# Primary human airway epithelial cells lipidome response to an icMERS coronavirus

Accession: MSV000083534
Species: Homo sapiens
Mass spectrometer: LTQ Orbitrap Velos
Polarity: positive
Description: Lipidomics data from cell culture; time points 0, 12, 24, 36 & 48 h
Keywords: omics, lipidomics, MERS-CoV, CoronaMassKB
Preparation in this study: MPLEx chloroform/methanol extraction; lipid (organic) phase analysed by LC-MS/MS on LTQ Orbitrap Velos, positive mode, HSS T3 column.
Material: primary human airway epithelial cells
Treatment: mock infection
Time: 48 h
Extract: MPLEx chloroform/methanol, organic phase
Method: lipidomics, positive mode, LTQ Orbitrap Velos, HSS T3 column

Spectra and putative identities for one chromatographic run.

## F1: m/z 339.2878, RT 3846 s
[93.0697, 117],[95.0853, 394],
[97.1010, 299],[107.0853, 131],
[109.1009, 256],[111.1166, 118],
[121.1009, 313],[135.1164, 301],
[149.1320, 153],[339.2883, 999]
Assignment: The ion is C21H39O3+.

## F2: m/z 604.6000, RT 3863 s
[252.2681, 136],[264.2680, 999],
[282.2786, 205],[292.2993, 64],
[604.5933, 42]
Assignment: Head-group and chain ions give ceramide: Cer 18:1;O2/22:0, C40H79NO3, [M+H-H2O]+.

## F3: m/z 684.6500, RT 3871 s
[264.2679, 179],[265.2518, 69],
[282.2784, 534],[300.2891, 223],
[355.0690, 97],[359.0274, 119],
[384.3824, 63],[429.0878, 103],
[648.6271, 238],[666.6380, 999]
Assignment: Likely formula C42H85NO5 ([M+H]+, ion C42H86NO5+).

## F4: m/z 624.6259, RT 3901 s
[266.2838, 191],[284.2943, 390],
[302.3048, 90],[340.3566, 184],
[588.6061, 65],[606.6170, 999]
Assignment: Fragments: 606.6170 C40H80NO2+, 284.2943 C18H38NO+, 266.2838 C18H36N+. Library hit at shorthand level: Cer 40:0;O2 | C40H81NO3 | [M+H]+.

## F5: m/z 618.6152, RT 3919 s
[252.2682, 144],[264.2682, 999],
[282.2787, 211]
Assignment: Peaks explained: 282.2787 C18H36NO+, 264.2682 C18H34N+. Lipid: Cer 18:1;O2/23:0 (C41H81NO3, [M+H-H2O]+). Double-bond positions are not determined.

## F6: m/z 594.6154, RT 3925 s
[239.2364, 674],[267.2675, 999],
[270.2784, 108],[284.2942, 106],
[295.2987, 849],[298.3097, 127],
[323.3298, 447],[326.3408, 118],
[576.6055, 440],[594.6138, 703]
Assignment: Fragments: 576.6055 C39H78NO+, 323.3298 C22H43O+, 298.3097 C19H40NO+, 295.2987 C20H39O+, 267.2675 C18H35O+, 239.2364 C16H31O+. Formula only (level 4): C39H79NO2, [M+H]+.

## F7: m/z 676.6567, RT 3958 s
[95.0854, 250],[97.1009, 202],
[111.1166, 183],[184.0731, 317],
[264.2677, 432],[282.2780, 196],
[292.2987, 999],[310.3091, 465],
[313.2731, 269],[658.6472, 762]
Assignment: [M+H]+ of Cer 44:2;O2, C44H85NO3 (rule-based lipid annotation).

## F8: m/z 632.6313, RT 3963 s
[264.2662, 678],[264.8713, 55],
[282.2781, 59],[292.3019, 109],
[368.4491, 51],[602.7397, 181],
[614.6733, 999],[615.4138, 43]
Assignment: Lipid: Cer 18:1;O2/24:0 (C42H83NO3, [M+H-H2O]+). Double-bond positions are not determined.

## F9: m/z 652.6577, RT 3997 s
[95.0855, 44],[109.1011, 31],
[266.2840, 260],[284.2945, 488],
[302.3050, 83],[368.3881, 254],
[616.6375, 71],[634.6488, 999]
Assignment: Cer 42:0;O2, C42H85NO3, [M+H]+ (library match).

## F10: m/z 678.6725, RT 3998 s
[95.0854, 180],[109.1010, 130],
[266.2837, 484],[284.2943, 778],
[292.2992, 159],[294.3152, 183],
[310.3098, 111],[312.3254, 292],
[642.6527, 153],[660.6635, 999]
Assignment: Likely formula C44H87NO3 ([M+H]+, ion C44H88NO3+).

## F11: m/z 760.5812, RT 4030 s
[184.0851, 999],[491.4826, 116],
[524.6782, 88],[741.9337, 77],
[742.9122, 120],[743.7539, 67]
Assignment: The ion is C42H83NO8P+.

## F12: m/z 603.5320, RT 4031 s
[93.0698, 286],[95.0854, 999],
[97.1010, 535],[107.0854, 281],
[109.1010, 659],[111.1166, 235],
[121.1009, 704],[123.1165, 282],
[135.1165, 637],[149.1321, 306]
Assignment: Likely formula C39H72O5 ([M+H-H2O]+, ion C39H71O4+).
